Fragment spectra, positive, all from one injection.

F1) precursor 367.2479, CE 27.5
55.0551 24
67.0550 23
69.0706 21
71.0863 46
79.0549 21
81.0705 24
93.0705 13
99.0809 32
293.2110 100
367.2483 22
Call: The ion is C21H35O5+. (p = 0.96).
Assigned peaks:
  55.0551 C4H7+
  67.0550 C5H7+
  69.0706 C5H9+
  71.0863 C5H11+
  79.0549 C6H7+
  81.0705 C6H9+
  93.0705 C7H9+
  99.0809 C6H11O+
  293.2110 C18H29O3+
  367.2483 C21H35O5+ precursor

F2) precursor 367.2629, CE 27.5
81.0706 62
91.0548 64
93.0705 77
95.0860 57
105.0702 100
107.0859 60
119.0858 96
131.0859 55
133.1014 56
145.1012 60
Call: The ion is C25H35O2+. Class: Prenol lipids. (p = 0.99).
Assigned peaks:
  81.0706 C6H9+
  91.0548 C7H7+
  93.0705 C7H9+
  95.0860 C7H11+
  105.0702 C8H9+
  107.0859 C8H11+
  119.0858 C9H11+
  131.0859 C10H11+
  133.1014 C10H13+
  145.1012 C11H13+
Possible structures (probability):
  CC(C=O)=CC=CC=C(C)C=CC=C(C)C=CC1C(C)=CC(O)CC1(C)C as [M+H]+, p=0.19
  CC(C=O)=CC=CC=C(C)C=CC=C(C)C=CC1(O)C(C)(C)CCCC1(C)O as [M+H-H2O]+, p=0.08
  something else, p=0.73

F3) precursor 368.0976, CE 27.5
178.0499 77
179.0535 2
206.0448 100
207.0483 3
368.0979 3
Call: Likely formula C16H17NO9 ([M+H]+, ion C16H18NO9+). (p = 0.99).
Assigned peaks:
  178.0499 C9H8NO3+
  206.0448 C10H8NO4+
  368.0979 C16H18NO9+ precursor
Possible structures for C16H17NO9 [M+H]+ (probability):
  Xanthurenate-8-O-glucoside, O=C(O)c1cc(O)c2cccc(OC3OC(CO)C(O)C(O)C3O)c2n1, p=0.19
  O=C(O)c1cc(OC2OC(CO)C(O)C(O)C2O)c2cccc(O)c2n1, p=0.03
  something else, p=0.78

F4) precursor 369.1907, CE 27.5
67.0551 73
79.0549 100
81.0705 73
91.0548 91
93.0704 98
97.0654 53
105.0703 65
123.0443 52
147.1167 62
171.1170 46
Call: The ion is C19H29O7+. (p = 0.97).
Assigned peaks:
  67.0551 C5H7+
  79.0549 C6H7+
  81.0705 C6H9+
  91.0548 C7H7+
  93.0704 C7H9+
  97.0654 C6H9O+
  105.0703 C8H9+
  123.0443 C7H7O2+
  147.1167 C11H15+
  171.1170 C13H15+

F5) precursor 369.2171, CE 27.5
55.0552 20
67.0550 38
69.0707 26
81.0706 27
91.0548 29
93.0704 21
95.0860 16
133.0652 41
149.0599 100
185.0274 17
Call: [M+H]+ of C22H28N2O3: Methoxyfenozide, COc1cccc(C(=O)NN(C(=O)c2cc(C)cc(C)c2)C(C)(C)C)c1C. (p = 1.00).
Assigned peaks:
  55.0552 C4H7+
  67.0550 C5H7+
  69.0707 C5H9+
  81.0706 C6H9+
  91.0548 C7H7+
  93.0704 C7H9+
  95.0860 C7H11+
  133.0652 C9H9O+ (piece *C(=O)c1cc(C)cc(C)c1)
  149.0599 C9H9O2+ (piece *C(=O)c1cccc(OC)c1C)
Possible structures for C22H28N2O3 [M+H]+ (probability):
  Methoxyfenozide, COc1cccc(C(=O)NN(C(=O)c2cc(C)cc(C)c2)C(C)(C)C)c1C, p=1.00
  something else, p=0.00

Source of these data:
Source given for the study: Artocarpus heterophyllus
Mass spectrometer: Q Exactive
Data set: Reference metabolome of Artocarpus heterophyllus, several tissues, redundant spectra removed
